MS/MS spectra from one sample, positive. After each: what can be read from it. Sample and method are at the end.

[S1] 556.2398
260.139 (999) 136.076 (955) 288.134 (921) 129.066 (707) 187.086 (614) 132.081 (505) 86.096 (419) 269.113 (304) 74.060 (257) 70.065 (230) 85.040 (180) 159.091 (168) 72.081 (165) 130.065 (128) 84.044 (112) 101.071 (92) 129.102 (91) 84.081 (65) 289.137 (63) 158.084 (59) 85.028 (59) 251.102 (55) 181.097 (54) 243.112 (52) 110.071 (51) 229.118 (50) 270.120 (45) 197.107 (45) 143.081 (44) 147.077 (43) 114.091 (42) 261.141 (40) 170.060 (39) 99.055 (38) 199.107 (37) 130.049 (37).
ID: C27H34N5O8+; most likely C27H33N5O8 as [M+H]+. No structure assigned. Likely class: Polypeptides. Confidence 0.98. Retention time: 2.6 min.
Peaks: 70.065: C4H8N+ | 72.081: C4H10N+ | 74.060: C3H8NO+ | 84.044: C4H6NO+ | 84.081: C5H10N+ | 85.028: C4H5O2+ | 85.040: C3H5N2O+ | 86.096: C5H12N+ | 101.071: C4H9N2O+ | 110.071: C5H8N3+ | 114.091: C6H12NO+ | 129.066: C5H9N2O2+ | 129.102: C6H13N2O+ | 130.065: C9H8N+ | 132.081: C9H10N+ | 136.076: C8H10NO+ | 143.081: C6H11N2O2+ | 147.077: C5H11N2O3+ | 159.091: C10H11N2+ | 181.097: C9H13N2O2+ | 187.086: C11H11N2O+ | 197.107: C13H13N2+ | 229.118: C10H17N2O4+ | 243.112: C14H15N2O2+ | 251.102: C12H15N2O4+ | 260.139: C14H18N3O2+ | 269.113: C12H17N2O5+ | 270.120: C10H16N5O4+ | 288.134: C15H18N3O3+
Chance of each structure for C27H33N5O8 [M+H]+: CC(O)C(N)C(=O)NC(Cc1c[nH]c2ccccc12)C(=O)NC(Cc1ccc(O)cc1)C(=O)NC(CO)C(=O)O (in silico): 0.22 | not listed: 0.78

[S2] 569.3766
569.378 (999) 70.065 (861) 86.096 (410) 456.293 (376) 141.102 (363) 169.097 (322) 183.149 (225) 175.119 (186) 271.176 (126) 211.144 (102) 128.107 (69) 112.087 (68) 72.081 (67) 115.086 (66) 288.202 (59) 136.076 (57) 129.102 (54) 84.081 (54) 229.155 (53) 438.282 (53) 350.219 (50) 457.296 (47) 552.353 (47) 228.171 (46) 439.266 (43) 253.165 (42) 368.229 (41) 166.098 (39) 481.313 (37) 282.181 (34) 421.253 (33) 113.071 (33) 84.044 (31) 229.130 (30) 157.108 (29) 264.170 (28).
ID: C26H49N8O6+; most likely C26H48N8O6 as [M+H]+. No structure assigned. Confidence 0.99. Retention time: 2.7 min.
Peaks: 70.065: C4H8N+ | 72.081: C4H10N+ | 84.081: C5H10N+ | 86.096: C5H12N+ | 112.087: C5H10N3+ | 115.086: C5H11N2O+ | 128.107: C7H14NO+ | 129.102: C6H13N2O+ | 136.076: C8H10NO+ | 141.102: C7H13N2O+ | 166.098: C8H12N3O+ | 169.097: C8H13N2O2+ | 175.119: C6H15N4O2+ | 183.149: C10H19N2O+ | 211.144: C11H19N2O2+ | 228.171: C11H22N3O2+ | 229.155: C11H21N2O3+ | 271.176: C12H23N4O3+ | 288.202: C12H26N5O3+ | 350.219: C17H28N5O3+ | 368.229: C17H30N5O4+ | 438.282: C20H36N7O4+ (loss of C6H13NO2) | 439.266: C20H35N6O5+ (loss of C6H14N2O) | 456.293: C20H38N7O5+ (loss of C6H11NO) | 481.313: C23H41N6O5+ (loss of C3H8N2O) | 552.353: C26H46N7O6+ (loss of NH3) | 569.378: precursor

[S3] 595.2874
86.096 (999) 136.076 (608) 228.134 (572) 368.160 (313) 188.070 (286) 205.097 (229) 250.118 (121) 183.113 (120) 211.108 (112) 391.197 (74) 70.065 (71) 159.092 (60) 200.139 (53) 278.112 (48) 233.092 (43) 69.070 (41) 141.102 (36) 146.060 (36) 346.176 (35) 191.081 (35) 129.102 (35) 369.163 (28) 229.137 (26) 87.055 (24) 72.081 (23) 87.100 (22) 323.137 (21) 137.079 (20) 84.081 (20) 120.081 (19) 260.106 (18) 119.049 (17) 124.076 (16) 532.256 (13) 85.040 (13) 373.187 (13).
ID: C30H39N6O7+; most likely C30H38N6O7 as [M+H]+. No structure assigned. Likely class: Polypeptides. Confidence 1.00. Retention time: 3.2 min.
Peaks: 69.070: C5H9+ | 70.065: C4H8N+ | 86.096: C5H12N+ | 136.076: C8H10NO+ | 159.092: C10H11N2+ | 183.113: C9H15N2O2+ | 188.070: C11H10NO2+ | 200.139: C9H18N3O2+ | 205.097: C11H13N2O2+ | 211.108: C10H15N2O3+ | 228.134: C10H18N3O3+ | 233.092: C12H13N2O3+ | 250.118: C12H16N3O3+ | 368.160: C20H22N3O4+ | 391.197: C19H27N4O5+
Chance of each structure for C30H38N6O7 [M+H]+: CCC(C)C(N)C(=O)NC(CC(N)=O)C(=O)NC(Cc1ccc(O)cc1)C(=O)NC(Cc1c[nH]c2ccccc12)C(=O)O (in silico): 0.20 | not listed: 0.80

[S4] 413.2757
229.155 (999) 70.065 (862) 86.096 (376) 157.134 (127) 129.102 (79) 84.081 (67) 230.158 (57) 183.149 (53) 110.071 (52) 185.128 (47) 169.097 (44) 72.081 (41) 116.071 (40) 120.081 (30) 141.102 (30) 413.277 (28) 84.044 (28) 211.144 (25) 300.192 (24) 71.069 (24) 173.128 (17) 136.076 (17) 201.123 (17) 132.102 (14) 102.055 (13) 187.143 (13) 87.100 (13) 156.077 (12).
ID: C20H37N4O5+; most likely C20H36N4O5 as [M+H]+. No structure assigned. Likely class: Polypeptides. Confidence 1.00. Retention time: 3.0 min.
Peaks: 70.065: C4H8N+ | 72.081: C4H10N+ | 84.081: C5H10N+ | 86.096: C5H12N+ | 110.071: C5H8N3+ | 116.071: C5H10NO2+ | 129.102: C6H13N2O+ | 157.134: C8H17N2O+ | 169.097: C8H13N2O2+ | 183.149: C10H19N2O+ | 185.128: C9H17N2O2+ | 229.155: C11H21N2O3+ (loss of C9H16N2O2) | 413.277: precursor

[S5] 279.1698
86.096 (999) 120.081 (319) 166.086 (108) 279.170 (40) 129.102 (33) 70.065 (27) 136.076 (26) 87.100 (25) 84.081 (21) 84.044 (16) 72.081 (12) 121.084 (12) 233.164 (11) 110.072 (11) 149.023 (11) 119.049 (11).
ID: [M+H]+ of H-Leu-Phe-OH (C15H22N2O3); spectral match. CC(C)CC(N)C(=O)NC(Cc1ccccc1)C(=O)O A positional isomer or stereoisomer could give the same spectrum. (Organic acids and derivatives / Carboxylic acids and derivatives). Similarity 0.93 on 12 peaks. Retention time: 2.6 min.
Peaks: 70.065: C4H8N+ | 72.081: C4H10N+ | 84.044: C4H6NO+ (loss of C11H17NO2) | 84.081: C5H10N+ (loss of C10H13NO3) | 86.096: C5H12N+ (loss of C10H11NO3) | 120.081: C8H10N+ (loss of C7H13NO3) | 129.102: C6H13N2O+ (loss of C9H10O2) | 136.076: C8H10NO+ (loss of C7H13NO2) | 149.023: C8H5O3+ (loss of C7H18N2) | 166.086: C9H12NO2+ (loss of C6H11NO) | 279.170: precursor

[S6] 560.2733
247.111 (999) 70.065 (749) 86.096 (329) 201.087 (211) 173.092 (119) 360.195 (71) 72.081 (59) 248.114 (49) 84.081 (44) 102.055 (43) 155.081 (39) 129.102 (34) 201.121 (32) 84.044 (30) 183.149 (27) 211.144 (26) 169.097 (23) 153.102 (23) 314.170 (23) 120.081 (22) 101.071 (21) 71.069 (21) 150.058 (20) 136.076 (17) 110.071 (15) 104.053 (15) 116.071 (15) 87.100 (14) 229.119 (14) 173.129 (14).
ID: C24H42N5O8S+; most likely C24H41N5O8S as [M+H]+. No structure assigned. Likely class: Polypeptides. Confidence 0.97. Retention time: 2.8 min.
Peaks: 70.065: C4H8N+ | 72.081: C4H10N+ | 84.081: C5H10N+ | 86.096: C5H12N+ | 102.055: C4H8NO2+ | 173.092: C7H13N2O3+ | 201.087: C8H13N2O4+ | 360.195: C16H30N3O4S+
Chance of each structure for C24H41N5O8S [M+H]+: CCC(C)C(NC(=O)C(C)NC(=O)C(N)CCC(=O)O)C(=O)N1CCCC1C(=O)NC(CCSC)C(=O)O: 0.18 | CSCCC(NC(=O)C1CCCN1C(=O)C(CC(C)C)NC(=O)C(CCC(=O)O)NC(=O)C(C)N)C(=O)O (in silico): 0.05 | CCC(C)C(NC(=O)C(CCC(=O)O)NC(=O)C(C)N)C(=O)N1CCCC1C(=O)NC(CCSC)C(=O)O (in silico): 0.03 | not listed: 0.74

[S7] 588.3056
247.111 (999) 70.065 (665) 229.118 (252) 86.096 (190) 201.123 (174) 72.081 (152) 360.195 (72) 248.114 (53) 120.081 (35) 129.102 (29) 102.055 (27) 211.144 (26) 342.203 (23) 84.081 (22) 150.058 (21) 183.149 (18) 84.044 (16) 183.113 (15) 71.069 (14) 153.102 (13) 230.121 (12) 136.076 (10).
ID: C26H46N5O8S+; most likely C26H45N5O8S as [M+H]+. No structure assigned. Confidence 0.99. Retention time: 3.1 min.
Peaks: 70.065: C4H8N+ | 72.081: C4H10N+ | 86.096: C5H12N+ | 201.123: C9H17N2O3+ | 229.118: C10H17N2O4+
Chance of each structure for C26H45N5O8S [M+H]+: CSCCC(NC(=O)C1CCCN1C(=O)C(CC(C)C)NC(=O)C(CCC(=O)O)NC(=O)C(N)C(C)C)C(=O)O (in silico): 0.07 | CCC(C)C(NC(=O)C(CCC(=O)O)NC(=O)C(N)C(C)C)C(=O)N1CCCC1C(=O)NC(CCSC)C(=O)O (in silico): 0.03 | not listed: 0.90

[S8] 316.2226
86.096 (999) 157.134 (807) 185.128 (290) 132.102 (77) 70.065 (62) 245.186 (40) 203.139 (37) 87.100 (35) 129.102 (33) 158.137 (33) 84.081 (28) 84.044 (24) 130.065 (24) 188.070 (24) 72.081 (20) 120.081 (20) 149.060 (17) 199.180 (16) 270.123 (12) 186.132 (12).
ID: C15H30N3O4+; most likely C15H29N3O4 as [M+H]+. No structure assigned. Confidence 0.99. Retention time: 2.7 min.
Peaks: 70.065: C4H8N+ | 86.096: C5H12N+ | 132.102: C6H14NO2+ (loss of C9H16N2O2) | 157.134: C8H17N2O+ (loss of C7H13NO3) | 185.128: C9H17N2O2+ (loss of C6H13NO2)
Chance of each structure for C15H29N3O4 [M+H]+: Ala-Ile-Ile, CCC(C)C(NC(=O)C(NC(=O)C(C)N)C(C)CC)C(=O)O: 0.08 | Ala-Ile-Leu, CCC(C)C(NC(=O)C(C)N)C(=O)NC(CC(C)C)C(=O)O: 0.06 | Ala-Leu-Ile, CCC(C)C(NC(=O)C(CC(C)C)NC(=O)C(C)N)C(=O)O: 0.05 | Ala-Leu-Leu, CC(C)CC(NC(=O)C(CC(C)C)NC(=O)C(C)N)C(=O)O: 0.03 | not listed: 0.78

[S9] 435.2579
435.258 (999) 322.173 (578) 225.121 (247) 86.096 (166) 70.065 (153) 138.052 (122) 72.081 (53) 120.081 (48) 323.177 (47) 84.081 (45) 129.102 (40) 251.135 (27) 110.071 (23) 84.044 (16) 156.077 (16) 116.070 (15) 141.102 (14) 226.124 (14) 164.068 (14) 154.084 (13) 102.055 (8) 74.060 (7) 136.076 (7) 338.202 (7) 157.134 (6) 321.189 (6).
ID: C20H36N4NaO5+; most likely C20H36N4O5 as [M+Na]+. No structure assigned. Likely class: Polypeptides. Confidence 0.95. Retention time: 3.0 min.
Peaks: 70.065: C4H8N+ | 72.081: C4H10N+ | 84.081: C5H10N+ | 86.096: C5H12N+ | 120.081: C8H10N+ | 129.102: C6H13N2O+ | 138.052: C5H9NNaO2+ | 225.121: C9H18N2NaO3+ | 251.135: C8H19N4O5+ (loss of C12H17Na) | 322.173: C14H25N3NaO4+ (loss of C6H11NO) | 435.258: precursor

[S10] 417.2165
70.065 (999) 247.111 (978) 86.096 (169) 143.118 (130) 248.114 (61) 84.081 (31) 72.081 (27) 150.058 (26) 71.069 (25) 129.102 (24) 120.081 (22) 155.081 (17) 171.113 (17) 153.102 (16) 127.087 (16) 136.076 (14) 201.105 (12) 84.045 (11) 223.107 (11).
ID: C18H33N4O5S+; most likely C18H32N4O5S as [M+H]+. No structure assigned. Likely class: Polypeptides. Confidence 1.00. Retention time: 2.7 min.
Peaks: 70.065: C4H8N+ | 86.096: C5H12N+ | 143.118: C7H15N2O+ | 247.111: C10H19N2O3S+ (loss of C8H14N2O2)

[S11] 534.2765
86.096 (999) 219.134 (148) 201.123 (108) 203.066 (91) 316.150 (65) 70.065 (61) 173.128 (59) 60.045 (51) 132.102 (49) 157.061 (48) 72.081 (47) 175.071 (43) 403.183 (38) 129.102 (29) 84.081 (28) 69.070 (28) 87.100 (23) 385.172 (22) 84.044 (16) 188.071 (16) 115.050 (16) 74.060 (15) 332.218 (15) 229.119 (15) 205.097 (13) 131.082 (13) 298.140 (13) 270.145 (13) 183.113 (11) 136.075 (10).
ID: C22H40N5O10+; most likely C22H39N5O10 as [M+H]+. No structure assigned. Confidence 0.97. Retention time: 2.6 min.
Peaks: 60.045: C2H6NO+ | 70.065: C4H8N+ | 72.081: C4H10N+ | 86.096: C5H12N+ | 132.102: C6H14NO2+ | 157.061: C6H9N2O3+ | 173.128: C8H17N2O2+ | 175.071: C6H11N2O4+ | 201.123: C9H17N2O3+ | 203.066: C7H11N2O5+ | 219.134: C9H19N2O4+ | 316.150: C13H22N3O6+

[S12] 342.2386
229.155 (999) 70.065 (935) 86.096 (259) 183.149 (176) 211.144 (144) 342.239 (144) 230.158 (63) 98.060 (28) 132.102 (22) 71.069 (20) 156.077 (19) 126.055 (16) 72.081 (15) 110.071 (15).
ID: Neutral formula C17H31N3O4 ([M+H]+); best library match diprotin A, SMILES CCC(C)C(N)C(=O)N1CCCC1C(=O)NC(C(=O)O)C(C)CC. Regioisomers cannot be ruled out by MS2. Class: Carboxylic acids and derivatives. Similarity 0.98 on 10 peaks. Retention time: 2.8 min.
Peaks: 70.065: C4H8N+ | 72.081: C4H10N+ | 86.096: C5H12N+ | 98.060: C5H8NO+ | 126.055: C6H8NO2+ | 132.102: C6H14NO2+ | 183.149: C10H19N2O+ (loss of C7H13NO3) | 211.144: C11H19N2O2+ (loss of C6H13NO2) | 229.155: C11H21N2O3+ (loss of C6H11NO) | 342.239: precursor

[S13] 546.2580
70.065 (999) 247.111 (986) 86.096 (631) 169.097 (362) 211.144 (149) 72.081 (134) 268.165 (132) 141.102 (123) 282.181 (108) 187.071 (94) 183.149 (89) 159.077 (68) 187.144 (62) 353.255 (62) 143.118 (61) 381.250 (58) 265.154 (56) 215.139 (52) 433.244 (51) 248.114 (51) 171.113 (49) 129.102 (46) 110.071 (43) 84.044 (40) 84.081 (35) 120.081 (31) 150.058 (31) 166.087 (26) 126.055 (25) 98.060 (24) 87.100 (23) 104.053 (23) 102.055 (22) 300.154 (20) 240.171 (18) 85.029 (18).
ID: C23H40N5O8S+; most likely C23H39N5O8S as [M+H]+. No structure assigned. Likely class: Polypeptides. Confidence 0.97. Retention time: 2.8 min.
Peaks: 70.065: C4H8N+ | 72.081: C4H10N+ | 84.044: C4H6NO+ | 86.096: C5H12N+ | 110.071: C5H8N3+ | 129.102: C6H13N2O+ | 141.102: C7H13N2O+ | 143.118: C7H15N2O+ | 159.077: C6H11N2O3+ | 169.097: C8H13N2O2+ | 171.113: C8H15N2O2+ | 183.149: C10H19N2O+ | 187.071: C7H11N2O4+ | 187.144: C9H19N2O2+ | 211.144: C11H19N2O2+ | 215.139: C10H19N2O3+ | 265.154: C14H21N2O3+ | 268.165: C13H22N3O3+ | 282.181: C14H24N3O3+ | 433.244: C22H33N4O5+ (loss of CH7NO3S)

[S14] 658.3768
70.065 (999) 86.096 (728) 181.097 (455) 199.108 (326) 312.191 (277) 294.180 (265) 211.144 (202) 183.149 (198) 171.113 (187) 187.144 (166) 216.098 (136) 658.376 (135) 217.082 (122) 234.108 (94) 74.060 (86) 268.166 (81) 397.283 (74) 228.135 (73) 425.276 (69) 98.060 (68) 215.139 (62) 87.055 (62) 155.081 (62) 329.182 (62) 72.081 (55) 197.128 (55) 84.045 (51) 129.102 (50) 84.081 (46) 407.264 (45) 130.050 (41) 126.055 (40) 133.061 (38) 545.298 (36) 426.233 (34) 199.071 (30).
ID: C29H52N7O10+; most likely C29H51N7O10 as [M+H]+. No structure assigned. Confidence 0.93. Retention time: 2.7 min.
Peaks: 70.065: C4H8N+ | 72.081: C4H10N+ | 74.060: C3H8NO+ | 84.045: C4H6NO+ | 84.081: C5H10N+ | 86.096: C5H12N+ | 87.055: C3H7N2O+ | 98.060: C5H8NO+ | 129.102: C6H13N2O+ | 130.050: C5H8NO3+ | 155.081: C7H11N2O2+ | 171.113: C8H15N2O2+ | 181.097: C9H13N2O2+ | 183.149: C10H19N2O+ | 187.144: C9H19N2O2+ | 197.128: C10H17N2O2+ | 199.108: C9H15N2O3+ | 211.144: C11H19N2O2+ | 215.139: C10H19N2O3+ | 216.098: C8H14N3O4+ | 217.082: C8H13N2O5+ | 228.135: C10H18N3O3+ | 234.108: C8H16N3O5+ | 268.166: C13H22N3O3+ | 294.180: C15H24N3O3+ | 312.191: C15H26N3O4+ | 658.376: precursor

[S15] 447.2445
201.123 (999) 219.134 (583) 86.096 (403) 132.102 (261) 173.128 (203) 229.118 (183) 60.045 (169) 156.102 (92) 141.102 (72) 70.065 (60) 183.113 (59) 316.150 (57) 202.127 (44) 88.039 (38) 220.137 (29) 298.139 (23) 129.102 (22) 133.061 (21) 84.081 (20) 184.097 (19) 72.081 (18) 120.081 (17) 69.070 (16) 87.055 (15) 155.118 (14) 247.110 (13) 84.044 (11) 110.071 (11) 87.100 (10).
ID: C19H35N4O8+; most likely C19H34N4O8 as [M+H]+. No structure assigned. Likely class: Polypeptides. Confidence 0.98. Retention time: 2.8 min.
Peaks: 60.045: C2H6NO+ | 70.065: C4H8N+ | 86.096: C5H12N+ | 132.102: C6H14NO2+ | 141.102: C7H13N2O+ | 156.102: C8H14NO2+ | 173.128: C8H17N2O2+ | 183.113: C9H15N2O2+ | 201.123: C9H17N2O3+ | 219.134: C9H19N2O4+ | 229.118: C10H17N2O4+ | 316.150: C13H22N3O6+ (loss of C6H13NO2)

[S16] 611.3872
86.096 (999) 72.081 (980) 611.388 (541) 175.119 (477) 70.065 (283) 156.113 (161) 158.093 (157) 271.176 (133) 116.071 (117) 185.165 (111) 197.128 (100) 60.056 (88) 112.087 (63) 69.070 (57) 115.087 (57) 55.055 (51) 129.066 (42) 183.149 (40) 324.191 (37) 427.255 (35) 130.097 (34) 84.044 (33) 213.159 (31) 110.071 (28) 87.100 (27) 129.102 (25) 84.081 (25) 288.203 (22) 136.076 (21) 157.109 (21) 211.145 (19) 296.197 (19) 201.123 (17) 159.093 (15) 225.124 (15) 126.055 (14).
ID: C28H51N8O7+; most likely C28H50N8O7 as [M+H]+. No structure assigned. Likely class: Polypeptides. Confidence 0.91. Retention time: 2.9 min.
Peaks: 55.055: C4H7+ | 69.070: C5H9+ | 70.065: C4H8N+ | 72.081: C4H10N+ | 86.096: C5H12N+ | 112.087: C5H10N3+ | 115.087: C5H11N2O+ | 116.071: C5H10NO2+ | 129.066: C5H9N2O2+ | 156.113: C7H14N3O+ | 158.093: C6H12N3O2+ | 175.119: C6H15N4O2+ | 185.165: C10H21N2O+ | 197.128: C10H17N2O2+ | 271.176: C12H23N4O3+ | 611.388: precursor
Chance of each structure for C28H50N8O7 [M+H]+: CCC(C)C(NC(=O)C1CCC(=O)N1)C(=O)NC(C(=O)NC(C(=O)NC(CCCNC(=N)N)C(=O)O)C(C)CC)C(C)C (in silico): 0.09 | CCC(C)C(NC(=O)C1CCC(=O)N1)C(=O)NC(C(=O)NC(CC(C)C)C(=O)NC(CCCNC(=N)N)C(=O)O)C(C)C (in silico): 0.05 | not listed: 0.86

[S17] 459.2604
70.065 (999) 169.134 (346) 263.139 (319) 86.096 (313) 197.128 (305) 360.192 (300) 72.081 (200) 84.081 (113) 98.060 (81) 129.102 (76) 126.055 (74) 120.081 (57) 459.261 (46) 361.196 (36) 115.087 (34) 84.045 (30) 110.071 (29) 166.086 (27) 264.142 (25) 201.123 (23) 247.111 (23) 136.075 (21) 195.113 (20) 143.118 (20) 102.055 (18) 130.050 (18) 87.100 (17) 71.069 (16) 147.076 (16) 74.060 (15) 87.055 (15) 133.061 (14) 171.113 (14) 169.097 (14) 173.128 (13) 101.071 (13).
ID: C24H35N4O5+; most likely C24H34N4O5 as [M+H]+. No structure assigned. Likely class: Polypeptides. Confidence 0.96. Retention time: 2.9 min.
Peaks: 70.065: C4H8N+ | 72.081: C4H10N+ | 84.081: C5H10N+ | 86.096: C5H12N+ | 98.060: C5H8NO+ | 120.081: C8H10N+ | 126.055: C6H8NO2+ | 129.102: C6H13N2O+ | 169.134: C9H17N2O+ | 197.128: C10H17N2O2+ | 263.139: C14H19N2O3+ (loss of C10H16N2O2) | 360.192: C19H26N3O4+ (loss of C5H9NO) | 459.261: precursor
Chance of each structure for C24H34N4O5 [M+H]+: CC(C)C(N)C(=O)N1CCCC1C(=O)N1CCCC1C(=O)NC(Cc1ccccc1)C(=O)O (in silico): 0.22 | not listed: 0.78

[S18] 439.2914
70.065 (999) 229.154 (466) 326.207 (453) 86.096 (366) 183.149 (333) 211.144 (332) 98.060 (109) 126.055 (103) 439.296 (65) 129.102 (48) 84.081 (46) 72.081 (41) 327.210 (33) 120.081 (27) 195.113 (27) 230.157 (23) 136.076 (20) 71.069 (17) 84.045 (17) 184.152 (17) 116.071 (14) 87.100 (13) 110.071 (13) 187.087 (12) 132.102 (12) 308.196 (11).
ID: C22H39N4O5+; most likely C22H38N4O5 as [M+H]+. No structure assigned. Likely class: Polypeptides. Confidence 1.00. Retention time: 2.8 min.
Peaks: 70.065: C4H8N+ | 72.081: C4H10N+ | 84.081: C5H10N+ | 86.096: C5H12N+ | 98.060: C5H8NO+ | 126.055: C6H8NO2+ | 129.102: C6H13N2O+ | 183.149: C10H19N2O+ | 211.144: C11H19N2O2+ | 229.154: C11H21N2O3+ | 326.207: C16H28N3O4+ (loss of C6H11NO) | 439.296: precursor
Chance of each structure for C22H38N4O5 [M+H]+: CC(C)CC(N)C(=O)N1CCCC1C(=O)N1CCCC1C(=O)NC(CC(C)C)C(=O)O: 0.04 | CCC(C)C(NC(=O)C1CCCN1C(=O)C1CCCN1C(=O)C(N)CC(C)C)C(=O)O (in silico): 0.04 | CCC(C)C(N)C(=O)N1CCCC1C(=O)N1CCCC1C(=O)NC(C(=O)O)C(C)CC (in silico): 0.03 | CCC(C)C(N)C(=O)N1CCCC1C(=O)N1CCCC1C(=O)NC(CC(C)C)C(=O)O (in silico): 0.03 | not listed: 0.86

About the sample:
Source given for the study: Homo sapiens
MS platform: Q Exactive
Preparation in this study: Thermo Q Exactive, C18 reversed-phase UHPLC, positive polarity data-dependent LC-MS/MS.
This injection: material: baby formula; method: C18 RP-UHPLC, positive mode, Q Exactive; product: Abbott Total Comfort
Study: FOOD Project - Baby Formula
Keywords: metabolomics, gnps, food, baby formula
Repository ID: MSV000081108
